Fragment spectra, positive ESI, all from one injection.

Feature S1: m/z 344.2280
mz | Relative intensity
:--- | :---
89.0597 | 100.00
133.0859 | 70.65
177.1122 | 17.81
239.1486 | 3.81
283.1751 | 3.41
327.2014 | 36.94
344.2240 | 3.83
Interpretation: C14H30O8, seen as [M+NH4]+; assigned to heptaethylene glycol, OCCOCCOCCOCCOCCOCCOCCO. Likely class: Organooxygen compounds. Estimated probability 0.96. Observed at 3.3 min.
Structure candidates for C14H30O8 [M+NH4]+, most likely first: heptaethylene glycol, OCCOCCOCCOCCOCCOCCOCCO (0.96); something else (0.04)
Peak assignments: m/z 344.2240 C14H34NO8+ precursor; m/z 327.2014 C14H31O8+ (NH3 lost); m/z 177.1122 C8H17O4+; m/z 133.0859 C6H13O3+; m/z 89.0597 C4H9O2+

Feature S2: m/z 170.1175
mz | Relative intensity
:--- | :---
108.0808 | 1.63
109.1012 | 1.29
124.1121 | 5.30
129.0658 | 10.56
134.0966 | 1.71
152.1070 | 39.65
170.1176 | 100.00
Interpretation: Likely formula C9H15NO2 ([M+H]+, ion C9H16NO2+). Estimated probability 0.83. Observed at 3.3 min.
Peak assignments: m/z 170.1176 C9H16NO2+ precursor; m/z 152.1070 C9H14NO+ (H2O lost); m/z 134.0966 C9H12N+ (2 H2O lost); m/z 124.1121 C8H14N+ (CH2O2 lost); m/z 108.0808 C7H10N+ (C2H6O2 lost)

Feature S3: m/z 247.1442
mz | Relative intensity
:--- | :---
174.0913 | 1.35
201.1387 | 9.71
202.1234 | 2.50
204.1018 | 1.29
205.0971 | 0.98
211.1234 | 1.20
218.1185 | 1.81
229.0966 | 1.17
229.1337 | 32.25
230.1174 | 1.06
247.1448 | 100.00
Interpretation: The ion is C14H19N2O2+. Estimated probability 0.99. Observed at 3.3 min.
Peak assignments: m/z 247.1448 C14H19N2O2+ precursor; m/z 229.1337 C14H17N2O+ (H2O lost); m/z 218.1185 C13H16NO2+ (CH3N lost); m/z 204.1018 C12H14NO2+ (C2H5N lost); m/z 202.1234 C13H16NO+ (CH3NO lost); m/z 201.1387 C13H17N2+ (CH2O2 lost); m/z 174.0913 C11H12NO+ (C3H7NO lost)

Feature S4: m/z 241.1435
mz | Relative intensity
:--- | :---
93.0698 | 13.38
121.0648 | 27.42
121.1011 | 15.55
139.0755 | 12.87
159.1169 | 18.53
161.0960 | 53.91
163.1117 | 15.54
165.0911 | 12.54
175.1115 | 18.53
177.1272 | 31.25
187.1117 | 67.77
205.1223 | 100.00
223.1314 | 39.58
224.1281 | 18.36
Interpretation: Likely formula C13H20O4 ([M+H]+, ion C13H21O4+). Estimated probability 0.98. Observed at 3.3 min.
Peak assignments: m/z 205.1223 C13H17O2+ (2 H2O lost); m/z 187.1117 C13H15O+ (3 H2O lost); m/z 177.1272 C12H17O+ (CH2O2 + H2O lost); m/z 175.1115 C12H15O+ (CH6O3 lost); m/z 165.0911 C10H13O2+ (C3H8O2 lost); m/z 163.1117 C11H15O+ (C2H6O3 lost); m/z 161.0960 C11H13O+ (C2H8O3 lost); m/z 159.1169 C12H15+ (CH6O4 lost); m/z 139.0755 C8H11O2+; m/z 121.1011 C9H13+; m/z 121.0648 C8H9O+; m/z 93.0698 C7H9+

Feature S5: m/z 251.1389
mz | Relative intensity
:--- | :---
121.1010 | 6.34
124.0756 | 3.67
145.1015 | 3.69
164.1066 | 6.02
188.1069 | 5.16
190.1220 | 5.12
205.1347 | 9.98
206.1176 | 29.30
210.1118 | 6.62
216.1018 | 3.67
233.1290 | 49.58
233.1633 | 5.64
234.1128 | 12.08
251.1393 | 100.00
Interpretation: The ion is C13H19N2O3+. Estimated probability 1.00. Observed at 3.4 min.
Peak assignments: m/z 251.1393 C13H19N2O3+ precursor; m/z 234.1128 C13H16NO3+ (NH3 lost); m/z 233.1290 C13H17N2O2+ (H2O lost); m/z 216.1018 C13H14NO2+ (H2O + NH3 lost); m/z 210.1118 C11H16NO3+ (C2H3N lost); m/z 206.1176 C12H16NO2+ (CH3NO lost); m/z 190.1220 C12H16NO+ (CH3NO2 lost); m/z 188.1069 C12H14NO+ (CH5NO2 lost); m/z 164.1066 C10H14NO+ (C3H5NO2 lost); m/z 145.1015 C11H13+; m/z 124.0756 C7H10NO+; m/z 121.1010 C9H13+

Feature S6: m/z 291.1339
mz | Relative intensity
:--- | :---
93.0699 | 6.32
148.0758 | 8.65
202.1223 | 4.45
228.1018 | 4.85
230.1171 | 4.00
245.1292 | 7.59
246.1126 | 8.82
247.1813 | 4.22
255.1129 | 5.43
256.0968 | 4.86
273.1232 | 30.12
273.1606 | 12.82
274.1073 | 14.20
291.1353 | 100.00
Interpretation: The ion is C15H19N2O4+. Estimated probability 1.00. Observed at 3.4 min.
Peak assignments: m/z 291.1353 C15H19N2O4+ precursor; m/z 274.1073 C15H16NO4+ (NH3 lost); m/z 273.1232 C15H17N2O3+ (H2O lost); m/z 256.0968 C15H14NO3+ (H2O + NH3 lost); m/z 255.1129 C15H15N2O2+ (2 H2O lost); m/z 246.1126 C14H16NO3+ (CH3NO lost); m/z 245.1292 C14H17N2O2+ (CH2O2 lost); m/z 230.1171 C14H16NO2+ (CH3NO2 lost); m/z 228.1018 C14H14NO2+ (CH5NO2 lost); m/z 202.1223 C13H16NO+ (C2H3NO3 lost); m/z 148.0758 C9H10NO+; m/z 93.0699 C7H9+

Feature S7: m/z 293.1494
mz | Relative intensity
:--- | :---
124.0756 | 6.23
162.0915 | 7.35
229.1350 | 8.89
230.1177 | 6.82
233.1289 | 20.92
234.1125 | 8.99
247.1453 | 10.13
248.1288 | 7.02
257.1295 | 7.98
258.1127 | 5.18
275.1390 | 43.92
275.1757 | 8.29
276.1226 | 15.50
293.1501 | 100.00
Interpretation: The ion is C15H21N2O4+. Estimated probability 1.00. Observed at 3.4 min.
Peak assignments: m/z 293.1501 C15H21N2O4+ precursor; m/z 276.1226 C15H18NO4+ (NH3 lost); m/z 275.1390 C15H19N2O3+ (H2O lost); m/z 258.1127 C15H16NO3+ (H2O + NH3 lost); m/z 257.1295 C15H17N2O2+ (2 H2O lost); m/z 248.1288 C14H18NO3+ (CH3NO lost); m/z 234.1125 C13H16NO3+ (C2H5NO lost); m/z 233.1289 C13H17N2O2+ (C2H4O2 lost); m/z 230.1177 C14H16NO2+ (CH5NO2 lost); m/z 162.0915 C10H12NO+; m/z 124.0756 C7H10NO+

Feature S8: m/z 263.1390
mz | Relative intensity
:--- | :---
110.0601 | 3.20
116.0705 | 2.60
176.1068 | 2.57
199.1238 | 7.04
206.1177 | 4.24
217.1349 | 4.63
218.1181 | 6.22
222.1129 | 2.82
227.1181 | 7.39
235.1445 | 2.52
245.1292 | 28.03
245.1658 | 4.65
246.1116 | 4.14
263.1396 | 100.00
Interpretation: The ion is C14H19N2O3+. Estimated probability 0.97. Observed at 3.5 min.
Peak assignments: m/z 263.1396 C14H19N2O3+ precursor; m/z 246.1116 C14H16NO3+ (NH3 lost); m/z 245.1292 C14H17N2O2+ (H2O lost); m/z 235.1445 C13H19N2O2+ (CO lost); m/z 227.1181 C14H15N2O+ (2 H2O lost); m/z 222.1129 C12H16NO3+ (C2H3N lost); m/z 218.1181 C13H16NO2+ (CH3NO lost); m/z 206.1177 C12H16NO2+ (C2H3NO lost); m/z 199.1238 C13H15N2+ (CH2O2 + H2O lost); m/z 176.1068 C11H14NO+ (C3H5NO2 lost); m/z 116.0705 C5H10NO2+; m/z 110.0601 C6H8NO+

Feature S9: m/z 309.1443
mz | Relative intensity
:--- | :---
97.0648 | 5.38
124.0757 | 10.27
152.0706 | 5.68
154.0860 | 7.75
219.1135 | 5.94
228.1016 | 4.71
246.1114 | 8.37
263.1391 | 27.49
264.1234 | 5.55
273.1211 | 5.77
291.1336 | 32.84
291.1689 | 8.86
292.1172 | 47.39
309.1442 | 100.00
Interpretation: The ion is C15H21N2O5+. Estimated probability 0.99. Observed at 3.5 min.
Peak assignments: m/z 309.1442 C15H21N2O5+ precursor; m/z 292.1172 C15H18NO5+ (NH3 lost); m/z 291.1336 C15H19N2O4+ (H2O lost); m/z 264.1234 C14H18NO4+ (CH3NO lost); m/z 263.1391 C14H19N2O3+ (CH2O2 lost); m/z 228.1016 C14H14NO2+ (CH7NO3 lost); m/z 219.1135 C12H15N2O2+ (C3H6O3 lost); m/z 154.0860 C8H12NO2+; m/z 152.0706 C8H10NO2+; m/z 124.0757 C7H10NO+; m/z 97.0648 C6H9O+

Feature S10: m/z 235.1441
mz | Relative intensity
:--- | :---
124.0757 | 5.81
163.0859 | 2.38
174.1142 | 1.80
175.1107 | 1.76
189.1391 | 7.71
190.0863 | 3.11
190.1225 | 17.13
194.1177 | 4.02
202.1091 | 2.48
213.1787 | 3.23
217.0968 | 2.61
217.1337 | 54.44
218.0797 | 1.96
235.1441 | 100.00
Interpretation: The ion is C13H19N2O2+. Estimated probability 0.99. Observed at 3.5 min.
Peak assignments: m/z 235.1441 C13H19N2O2+ precursor; m/z 217.1337 C13H17N2O+ (H2O lost); m/z 194.1177 C11H16NO2+ (C2H3N lost); m/z 190.1225 C12H16NO+ (CH3NO lost); m/z 190.0863 C11H12NO2+ (C2H7N lost); m/z 189.1391 C12H17N2+ (CH2O2 lost); m/z 163.0859 C9H11N2O+ (C4H8O lost); m/z 124.0757 C7H10NO+

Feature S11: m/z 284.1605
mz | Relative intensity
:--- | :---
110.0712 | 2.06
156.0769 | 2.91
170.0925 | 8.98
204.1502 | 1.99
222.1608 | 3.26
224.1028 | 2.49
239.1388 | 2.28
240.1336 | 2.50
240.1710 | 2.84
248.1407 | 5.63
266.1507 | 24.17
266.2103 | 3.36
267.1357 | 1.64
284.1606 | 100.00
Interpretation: Best ion formula, uncertain: C13H22N3O4+. Estimated probability 0.85. Observed at 3.6 min.
Peak assignments: m/z 284.1606 C13H22N3O4+ precursor; m/z 266.1507 C13H20N3O3+ (H2O lost); m/z 240.1710 C12H22N3O2+ (CO2 lost); m/z 240.1336 C11H18N3O3+ (C2H4O lost); m/z 239.1388 C12H19N2O3+ (CH3NO lost); m/z 224.1028 C10H14N3O3+ (C3H8O lost); m/z 222.1608 C12H20N3O+ (CH2O3 lost); m/z 204.1502 C12H18N3+ (CH4O4 lost); m/z 170.0925 C7H12N3O2+; m/z 156.0769 C6H10N3O2+; m/z 110.0712 C5H8N3+

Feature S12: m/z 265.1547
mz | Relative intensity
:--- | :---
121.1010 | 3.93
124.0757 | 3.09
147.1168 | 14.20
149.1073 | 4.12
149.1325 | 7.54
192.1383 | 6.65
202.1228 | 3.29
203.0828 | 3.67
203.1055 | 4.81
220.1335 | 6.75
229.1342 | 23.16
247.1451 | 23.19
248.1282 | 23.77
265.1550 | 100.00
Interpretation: The ion is C14H21N2O3+. Estimated probability 0.98. Observed at 3.6 min.
Peak assignments: m/z 265.1550 C14H21N2O3+ precursor; m/z 248.1282 C14H18NO3+ (NH3 lost); m/z 247.1451 C14H19N2O2+ (H2O lost); m/z 229.1342 C14H17N2O+ (2 H2O lost); m/z 220.1335 C13H18NO2+ (CH3NO lost); m/z 202.1228 C13H16NO+ (CH5NO2 lost); m/z 192.1383 C12H18NO+ (C2H3NO2 lost); m/z 149.1325 C11H17+; m/z 149.1073 C9H13N2+; m/z 147.1168 C11H15+; m/z 124.0757 C7H10NO+; m/z 121.1010 C9H13+

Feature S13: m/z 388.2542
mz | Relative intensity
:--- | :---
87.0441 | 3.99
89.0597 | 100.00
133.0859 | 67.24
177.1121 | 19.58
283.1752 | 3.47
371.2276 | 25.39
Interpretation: C16H34O9, seen as [M+NH4]+; assigned to Octaethylene glycol, OCCOCCOCCOCCOCCOCCOCCOCCO. Estimated probability 0.91. Observed at 3.6 min.
Structure candidates for C16H34O9 [M+NH4]+, most likely first: Octaethylene glycol, OCCOCCOCCOCCOCCOCCOCCOCCO (0.91); something else (0.09)
Peak assignments: m/z 371.2276 C16H35O9+ (NH3 lost); m/z 177.1121 C8H17O4+; m/z 133.0859 C6H13O3+; m/z 89.0597 C4H9O2+

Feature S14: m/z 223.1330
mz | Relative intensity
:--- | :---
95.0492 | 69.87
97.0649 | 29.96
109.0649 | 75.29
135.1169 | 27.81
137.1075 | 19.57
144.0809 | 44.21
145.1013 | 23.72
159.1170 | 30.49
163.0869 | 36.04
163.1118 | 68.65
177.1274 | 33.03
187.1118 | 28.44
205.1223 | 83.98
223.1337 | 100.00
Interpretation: The ion is C13H19O3+. Estimated probability 1.00. Observed at 3.8 min.
Peak assignments: m/z 223.1337 C13H19O3+ precursor; m/z 205.1223 C13H17O2+ (H2O lost); m/z 187.1118 C13H15O+ (2 H2O lost); m/z 177.1274 C12H17O+ (CH2O2 lost); m/z 163.1118 C11H15O+ (C2H4O2 lost); m/z 159.1170 C12H15+ (CH2O2 + H2O lost); m/z 145.1013 C11H13+ (C2H6O3 lost); m/z 135.1169 C10H15+ (C3H4O3 lost); m/z 109.0649 C7H9O+; m/z 97.0649 C6H9O+; m/z 95.0492 C6H7O+

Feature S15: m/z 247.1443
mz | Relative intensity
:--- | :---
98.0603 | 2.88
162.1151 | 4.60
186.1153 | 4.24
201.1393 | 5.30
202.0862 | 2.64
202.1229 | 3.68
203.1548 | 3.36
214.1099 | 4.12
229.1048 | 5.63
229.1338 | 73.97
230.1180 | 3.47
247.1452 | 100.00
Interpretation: The ion is C14H19N2O2+. Estimated probability 1.00. Observed at 3.8 min.
Peak assignments: m/z 247.1452 C14H19N2O2+ precursor; m/z 230.1180 C14H16NO2+ (NH3 lost); m/z 229.1338 C14H17N2O+ (H2O lost); m/z 203.1548 C13H19N2+ (CO2 lost); m/z 202.1229 C13H16NO+ (CH3NO lost); m/z 201.1393 C13H17N2+ (CH2O2 lost)

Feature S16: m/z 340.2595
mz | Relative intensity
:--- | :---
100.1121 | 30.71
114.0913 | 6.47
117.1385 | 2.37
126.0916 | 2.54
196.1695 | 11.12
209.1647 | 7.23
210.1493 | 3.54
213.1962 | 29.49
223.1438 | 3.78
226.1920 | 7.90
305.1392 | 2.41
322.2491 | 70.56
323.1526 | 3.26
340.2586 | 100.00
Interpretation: Likely formula C18H33N3O3 ([M+H]+, ion C18H34N3O3+). Estimated probability 0.91. Observed at 4.0 min.
Structure candidates for C18H33N3O3 [M+H]+, most likely first: O=C1CCCCCNC(=O)CCCCC(=O)NCCCCCCN1 (in silico) (0.17); O=C1CCCCCNC(=O)CCCCCNC(=O)CCCCCN1 (0.12); something else (0.71)
Peak assignments: m/z 340.2586 C18H34N3O3+ precursor; m/z 322.2491 C18H32N3O2+ (H2O lost); m/z 226.1920 C12H24N3O+; m/z 223.1438 C12H19N2O2+; m/z 213.1962 C12H25N2O+; m/z 210.1493 C12H20NO2+; m/z 209.1647 C12H21N2O+; m/z 196.1695 C12H22NO+; m/z 114.0913 C6H12NO+; m/z 100.1121 C6H14N+

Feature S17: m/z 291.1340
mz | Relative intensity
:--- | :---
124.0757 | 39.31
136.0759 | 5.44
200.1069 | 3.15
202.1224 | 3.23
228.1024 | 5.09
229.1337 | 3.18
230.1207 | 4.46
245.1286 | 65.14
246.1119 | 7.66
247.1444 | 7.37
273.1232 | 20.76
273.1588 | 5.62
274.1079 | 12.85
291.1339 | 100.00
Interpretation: The ion is C15H19N2O4+. Estimated probability 1.00. Observed at 4.0 min.
Peak assignments: m/z 291.1339 C15H19N2O4+ precursor; m/z 274.1079 C15H16NO4+ (NH3 lost); m/z 273.1232 C15H17N2O3+ (H2O lost); m/z 247.1444 C14H19N2O2+ (CO2 lost); m/z 246.1119 C14H16NO3+ (CH3NO lost); m/z 245.1286 C14H17N2O2+ (CH2O2 lost); m/z 229.1337 C14H17N2O+ (CH2O3 lost); m/z 228.1024 C14H14NO2+ (CH5NO2 lost); m/z 202.1224 C13H16NO+ (C2H3NO3 lost); m/z 200.1069 C13H14NO+ (C2H5NO3 lost); m/z 136.0759 C8H10NO+; m/z 124.0757 C7H10NO+

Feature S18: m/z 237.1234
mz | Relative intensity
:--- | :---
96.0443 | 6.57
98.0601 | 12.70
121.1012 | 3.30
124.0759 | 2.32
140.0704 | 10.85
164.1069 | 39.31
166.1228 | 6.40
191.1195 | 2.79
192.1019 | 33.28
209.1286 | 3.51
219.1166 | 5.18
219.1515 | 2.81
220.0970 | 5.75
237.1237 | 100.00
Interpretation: The ion is C12H17N2O3+. Estimated probability 1.00. Observed at 4.0 min.
Peak assignments: m/z 237.1237 C12H17N2O3+ precursor; m/z 220.0970 C12H14NO3+ (NH3 lost); m/z 209.1286 C11H17N2O2+ (CO lost); m/z 192.1019 C11H14NO2+ (CH3NO lost); m/z 166.1228 C10H16NO+ (C2HNO2 lost); m/z 164.1069 C10H14NO+ (C2H3NO2 lost); m/z 140.0704 C7H10NO2+ (C5H7NO lost); m/z 124.0759 C7H10NO+; m/z 121.1012 C9H13+; m/z 98.0601 C5H8NO+; m/z 96.0443 C5H6NO+

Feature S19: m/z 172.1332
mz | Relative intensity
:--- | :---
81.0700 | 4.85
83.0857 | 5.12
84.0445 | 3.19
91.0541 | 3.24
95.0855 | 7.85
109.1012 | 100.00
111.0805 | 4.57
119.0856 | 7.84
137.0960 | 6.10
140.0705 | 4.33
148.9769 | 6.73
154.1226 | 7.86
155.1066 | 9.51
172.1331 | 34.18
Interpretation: Likely formula C9H14O2 ([M+NH4]+, ion C9H18NO2+). Estimated probability 0.82. Observed at 4.0 min.
Peak assignments: m/z 172.1331 C9H18NO2+ precursor; m/z 155.1066 C9H15O2+ (NH3 lost); m/z 154.1226 C9H16NO+ (H2O lost); m/z 137.0960 C9H13O+ (H2O + NH3 lost); m/z 119.0856 C9H11+ (2 H2O + NH3 lost); m/z 111.0805 C7H11O+ (C2H7NO lost); m/z 109.1012 C8H13+ (CH5NO2 lost); m/z 95.0855 C7H11+ (C2H7NO2 lost); m/z 83.0857 C6H11+ (C3H7NO2 lost); m/z 81.0700 C6H9+ (C3H9NO2 lost)

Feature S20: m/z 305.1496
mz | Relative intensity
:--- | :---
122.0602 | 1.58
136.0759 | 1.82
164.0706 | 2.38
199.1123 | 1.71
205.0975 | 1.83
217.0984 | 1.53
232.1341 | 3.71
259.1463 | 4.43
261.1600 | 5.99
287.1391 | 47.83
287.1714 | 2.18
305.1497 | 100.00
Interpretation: Best ion formula, uncertain: C16H21N2O4+. Estimated probability 0.63. Observed at 4.1 min.
Peak assignments: m/z 305.1497 C16H21N2O4+ precursor; m/z 287.1391 C16H19N2O3+ (H2O lost); m/z 261.1600 C15H21N2O2+ (CO2 lost); m/z 232.1341 C14H18NO2+ (C2H3NO2 lost); m/z 164.0706 C9H10NO2+

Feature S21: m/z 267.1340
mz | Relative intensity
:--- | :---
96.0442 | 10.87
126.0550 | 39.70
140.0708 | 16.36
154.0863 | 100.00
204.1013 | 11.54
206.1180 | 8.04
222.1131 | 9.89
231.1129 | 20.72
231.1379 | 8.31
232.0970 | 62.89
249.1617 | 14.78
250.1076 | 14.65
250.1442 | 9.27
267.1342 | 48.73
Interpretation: The ion is C13H19N2O4+. Estimated probability 0.97. Observed at 4.1 min.
Peak assignments: m/z 267.1342 C13H19N2O4+ precursor; m/z 250.1076 C13H16NO4+ (NH3 lost); m/z 232.0970 C13H14NO3+ (H2O + NH3 lost); m/z 231.1129 C13H15N2O2+ (2 H2O lost); m/z 222.1131 C12H16NO3+ (CH3NO lost); m/z 206.1180 C12H16NO2+ (CH3NO2 lost); m/z 204.1013 C12H14NO2+ (CH5NO2 lost); m/z 154.0863 C8H12NO2+; m/z 140.0708 C7H10NO2+; m/z 126.0550 C6H8NO2+; m/z 96.0442 C5H6NO+

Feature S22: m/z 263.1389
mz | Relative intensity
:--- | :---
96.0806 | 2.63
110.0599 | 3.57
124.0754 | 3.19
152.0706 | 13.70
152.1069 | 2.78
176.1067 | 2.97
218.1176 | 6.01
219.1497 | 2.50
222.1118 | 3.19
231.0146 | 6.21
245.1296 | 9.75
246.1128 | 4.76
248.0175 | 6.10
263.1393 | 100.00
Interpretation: The ion is C14H19N2O3+. Estimated probability 0.99. Observed at 4.2 min.
Peak assignments: m/z 263.1393 C14H19N2O3+ precursor; m/z 246.1128 C14H16NO3+ (NH3 lost); m/z 222.1118 C12H16NO3+ (C2H3N lost); m/z 219.1497 C13H19N2O+ (CO2 lost); m/z 218.1176 C13H16NO2+ (CH3NO lost); m/z 176.1067 C11H14NO+ (C3H5NO2 lost); m/z 152.1069 C9H14NO+; m/z 152.0706 C8H10NO2+; m/z 124.0754 C7H10NO+; m/z 110.0599 C6H8NO+; m/z 96.0806 C6H10N+

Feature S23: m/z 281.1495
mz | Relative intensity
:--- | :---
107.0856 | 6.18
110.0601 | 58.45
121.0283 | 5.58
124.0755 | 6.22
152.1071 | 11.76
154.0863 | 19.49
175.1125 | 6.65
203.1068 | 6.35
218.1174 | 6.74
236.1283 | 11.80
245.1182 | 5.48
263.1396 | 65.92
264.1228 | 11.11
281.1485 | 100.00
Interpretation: The ion is C14H21N2O4+. Estimated probability 0.91. Observed at 4.2 min.
Peak assignments: m/z 281.1485 C14H21N2O4+ precursor; m/z 264.1228 C14H18NO4+ (NH3 lost); m/z 263.1396 C14H19N2O3+ (H2O lost); m/z 236.1283 C13H18NO3+ (CH3NO lost); m/z 218.1174 C13H16NO2+ (CH5NO2 lost); m/z 203.1068 C13H15O2+ (CH6N2O2 lost); m/z 175.1125 C12H15O+; m/z 154.0863 C8H12NO2+; m/z 152.1071 C9H14NO+; m/z 124.0755 C7H10NO+; m/z 121.0283 C7H5O2+; m/z 110.0601 C6H8NO+; m/z 107.0856 C8H11+

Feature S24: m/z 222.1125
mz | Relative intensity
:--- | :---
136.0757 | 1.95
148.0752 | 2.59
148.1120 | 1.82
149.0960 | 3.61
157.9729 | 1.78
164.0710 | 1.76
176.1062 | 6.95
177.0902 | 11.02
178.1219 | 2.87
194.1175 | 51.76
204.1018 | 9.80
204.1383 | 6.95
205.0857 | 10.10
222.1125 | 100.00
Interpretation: The ion is C12H16NO3+. Estimated probability 1.00. Observed at 4.2 min.
Peak assignments: m/z 222.1125 C12H16NO3+ precursor; m/z 205.0857 C12H13O3+ (NH3 lost); m/z 204.1018 C12H14NO2+ (H2O lost); m/z 194.1175 C11H16NO2+ (CO lost); m/z 178.1219 C11H16NO+ (CO2 lost); m/z 177.0902 C11H13O2+ (CH3NO lost); m/z 176.1062 C11H14NO+ (CH2O2 lost); m/z 149.0960 C10H13O+ (C2H3NO2 lost); m/z 148.0752 C9H10NO+ (C3H6O2 lost)

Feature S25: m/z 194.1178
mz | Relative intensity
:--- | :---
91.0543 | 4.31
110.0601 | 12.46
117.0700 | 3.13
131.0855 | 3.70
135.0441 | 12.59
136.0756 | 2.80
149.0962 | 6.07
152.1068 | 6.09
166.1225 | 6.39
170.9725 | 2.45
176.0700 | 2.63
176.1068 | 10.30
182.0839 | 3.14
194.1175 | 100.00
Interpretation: The ion is C11H16NO2+. Estimated probability 0.92. Observed at 4.2 min.
Peak assignments: m/z 194.1175 C11H16NO2+ precursor; m/z 176.1068 C11H14NO+ (H2O lost); m/z 166.1225 C10H16NO+ (CO lost); m/z 152.1068 C9H14NO+ (C2H2O lost); m/z 149.0962 C10H13O+ (CH3NO lost); m/z 136.0756 C8H10NO+ (C3H6O lost); m/z 135.0441 C8H7O2+ (C3H9N lost); m/z 131.0855 C10H11+ (CH5NO2 lost); m/z 117.0700 C9H9+ (C2H7NO2 lost); m/z 110.0601 C6H8NO+ (C5H8O lost); m/z 91.0543 C7H7+

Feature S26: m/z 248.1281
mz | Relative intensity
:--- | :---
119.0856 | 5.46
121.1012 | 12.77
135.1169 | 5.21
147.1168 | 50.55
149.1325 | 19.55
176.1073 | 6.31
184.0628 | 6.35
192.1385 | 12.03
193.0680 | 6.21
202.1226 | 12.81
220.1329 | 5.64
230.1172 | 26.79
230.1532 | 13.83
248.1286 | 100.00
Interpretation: The ion is C14H18NO3+. Estimated probability 1.00. Observed at 4.3 min.
Peak assignments: m/z 248.1286 C14H18NO3+ precursor; m/z 230.1172 C14H16NO2+ (H2O lost); m/z 220.1329 C13H18NO2+ (CO lost); m/z 202.1226 C13H16NO+ (CH2O2 lost); m/z 192.1385 C12H18NO+ (C2O2 lost); m/z 176.1073 C11H14NO+ (C3H4O2 lost); m/z 149.1325 C11H17+ (C3HNO3 lost); m/z 147.1168 C11H15+; m/z 135.1169 C10H15+; m/z 121.1012 C9H13+; m/z 119.0856 C9H11+

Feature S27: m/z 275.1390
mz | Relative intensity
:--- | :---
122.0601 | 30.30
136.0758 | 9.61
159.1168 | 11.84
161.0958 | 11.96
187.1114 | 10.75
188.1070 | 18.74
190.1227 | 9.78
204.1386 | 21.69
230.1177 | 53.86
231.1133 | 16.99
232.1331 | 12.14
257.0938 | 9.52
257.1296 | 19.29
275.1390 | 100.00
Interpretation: The ion is C15H19N2O3+. Estimated probability 0.98. Observed at 4.3 min.
Peak assignments: m/z 275.1390 C15H19N2O3+ precursor; m/z 232.1331 C14H18NO2+ (HNCO lost); m/z 231.1133 C13H15N2O2+ (C2H4O lost); m/z 230.1177 C14H16NO2+ (CH3NO lost); m/z 204.1386 C13H18NO+ (C2HNO2 lost); m/z 190.1227 C12H16NO+ (C3H3NO2 lost); m/z 188.1070 C12H14NO+ (C3H5NO2 lost); m/z 187.1114 C13H15O+ (C2H4N2O2 lost); m/z 161.0958 C11H13O+; m/z 159.1168 C12H15+; m/z 136.0758 C8H10NO+; m/z 122.0601 C7H8NO+

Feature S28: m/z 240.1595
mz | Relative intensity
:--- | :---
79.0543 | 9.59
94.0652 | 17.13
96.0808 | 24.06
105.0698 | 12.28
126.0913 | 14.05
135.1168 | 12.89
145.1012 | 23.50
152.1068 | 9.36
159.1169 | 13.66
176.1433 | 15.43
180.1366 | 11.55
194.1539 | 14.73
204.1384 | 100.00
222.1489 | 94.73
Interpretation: Likely formula C13H21NO3 ([M+H]+, ion C13H22NO3+). Estimated probability 0.70. Observed at 4.3 min.
Peak assignments: m/z 222.1489 C13H20NO2+ (H2O lost); m/z 204.1384 C13H18NO+ (2 H2O lost); m/z 194.1539 C12H20NO+ (CH2O2 lost); m/z 176.1433 C12H18N+ (CH2O2 + H2O lost); m/z 159.1169 C12H15+ (CH7NO3 lost); m/z 152.1068 C9H14NO+ (C4H8O2 lost); m/z 145.1012 C11H13+ (C2H9NO3 lost); m/z 135.1168 C10H15+; m/z 126.0913 C7H12NO+; m/z 105.0698 C8H9+; m/z 96.0808 C6H10N+; m/z 94.0652 C6H8N+; m/z 79.0543 C6H7+

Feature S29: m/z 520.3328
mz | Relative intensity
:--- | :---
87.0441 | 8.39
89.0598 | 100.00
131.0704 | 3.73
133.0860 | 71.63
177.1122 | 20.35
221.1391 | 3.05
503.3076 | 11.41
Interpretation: Putatively undecaethylene glycol (C22H46O12, [M+NH4]+): OCCOCCOCCOCCOCCOCCOCCOCCOCCOCCOCCO. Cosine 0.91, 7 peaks. Observed at 4.3 min.
Peak assignments: m/z 503.3076 C22H47O12+ (NH3 lost); m/z 221.1391 C10H21O5+; m/z 177.1122 C8H17O4+; m/z 133.0860 C6H13O3+; m/z 131.0704 C6H11O3+; m/z 89.0598 C4H9O2+; m/z 87.0441 C4H7O2+

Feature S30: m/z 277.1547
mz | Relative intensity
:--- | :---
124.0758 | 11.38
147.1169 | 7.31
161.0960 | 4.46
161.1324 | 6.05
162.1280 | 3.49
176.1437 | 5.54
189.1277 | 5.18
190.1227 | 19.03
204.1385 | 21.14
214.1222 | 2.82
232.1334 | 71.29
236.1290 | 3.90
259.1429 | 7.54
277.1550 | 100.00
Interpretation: Likely formula C15H20N2O3 ([M+H]+, ion C15H21N2O3+). Estimated probability 0.88. Observed at 4.4 min.
Peak assignments: m/z 277.1550 C15H21N2O3+ precursor; m/z 236.1290 C13H18NO3+ (C2H3N lost); m/z 232.1334 C14H18NO2+ (CH3NO lost); m/z 204.1385 C13H18NO+ (C2H3NO2 lost); m/z 190.1227 C12H16NO+ (C3H5NO2 lost); m/z 189.1277 C13H17O+ (C2H4N2O2 lost); m/z 176.1437 C12H18N+; m/z 162.1280 C11H16N+; m/z 161.1324 C12H17+; m/z 161.0960 C11H13O+; m/z 147.1169 C11H15+; m/z 124.0758 C7H10NO+

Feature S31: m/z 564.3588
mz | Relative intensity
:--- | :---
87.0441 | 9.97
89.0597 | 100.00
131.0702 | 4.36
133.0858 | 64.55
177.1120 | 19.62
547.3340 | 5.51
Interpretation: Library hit: dodecaethylene glycol; C24H50O13; [M+NH4]+; C(COCCOCCOCCOCCOCCOCCOCCOCCO)OCCOCCOCCO. Observed at 4.5 min.
Peak assignments: m/z 547.3340 C24H51O13+ (NH3 lost); m/z 177.1120 C8H17O4+; m/z 133.0858 C6H13O3+; m/z 131.0702 C6H11O3+; m/z 89.0597 C4H9O2+; m/z 87.0441 C4H7O2+

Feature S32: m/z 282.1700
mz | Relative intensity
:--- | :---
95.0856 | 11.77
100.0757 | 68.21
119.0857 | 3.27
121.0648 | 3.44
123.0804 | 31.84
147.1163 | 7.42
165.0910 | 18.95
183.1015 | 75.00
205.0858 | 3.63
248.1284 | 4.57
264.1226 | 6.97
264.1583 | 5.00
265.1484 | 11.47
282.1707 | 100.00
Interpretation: The ion is C15H24NO4+. Estimated probability 1.00. Observed at 4.5 min.
Peak assignments: m/z 282.1707 C15H24NO4+ precursor; m/z 248.1284 C14H18NO3+ (CH6O lost); m/z 205.0858 C12H13O3+ (C3H11NO lost); m/z 183.1015 C10H15O3+ (C5H9NO lost); m/z 165.0910 C10H13O2+; m/z 147.1163 C11H15+; m/z 123.0804 C8H11O+; m/z 121.0648 C8H9O+; m/z 119.0857 C9H11+; m/z 100.0757 C5H10NO+; m/z 95.0856 C7H11+

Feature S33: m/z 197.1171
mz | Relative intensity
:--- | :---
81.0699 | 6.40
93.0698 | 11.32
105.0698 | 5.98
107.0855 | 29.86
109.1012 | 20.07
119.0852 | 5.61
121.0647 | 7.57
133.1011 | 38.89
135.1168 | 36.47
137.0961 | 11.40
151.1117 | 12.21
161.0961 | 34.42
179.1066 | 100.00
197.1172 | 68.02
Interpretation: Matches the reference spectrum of Loliolide. Formula C11H16O3, ion [M+H]+, structure CC1(C)CC(O)CC2(C)OC(=O)C=C12. Observed at 4.6 min.
Peak assignments: m/z 197.1172 C11H17O3+ precursor; m/z 179.1066 C11H15O2+ (H2O lost); m/z 161.0961 C11H13O+ (2 H2O lost); m/z 151.1117 C10H15O+ (CH2O2 lost); m/z 137.0961 C9H13O+ (C2H4O2 lost); m/z 135.1168 C10H15+ (CH2O3 lost); m/z 133.1011 C10H13+ (CH2O2 + H2O lost); m/z 121.0647 C8H9O+ (C3H8O2 lost); m/z 119.0852 C9H11+ (C2H6O3 lost); m/z 109.1012 C8H13+ (C3H4O3 lost); m/z 107.0855 C8H11+ (C3H6O3 lost); m/z 105.0698 C8H9+ (C3H8O3 lost); m/z 93.0698 C7H9+; m/z 81.0699 C6H9+

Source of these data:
Source given for the study: environmental samples
Mass spectrometer: Q Exactive
Preparation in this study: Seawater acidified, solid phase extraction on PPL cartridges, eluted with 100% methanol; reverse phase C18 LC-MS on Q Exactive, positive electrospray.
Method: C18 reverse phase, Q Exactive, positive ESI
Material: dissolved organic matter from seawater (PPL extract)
Extract: solid phase extraction (PPL), methanol
Dataset: Lab ETNP 2017 and 2018
Keywords: DOM, marine metabolomes
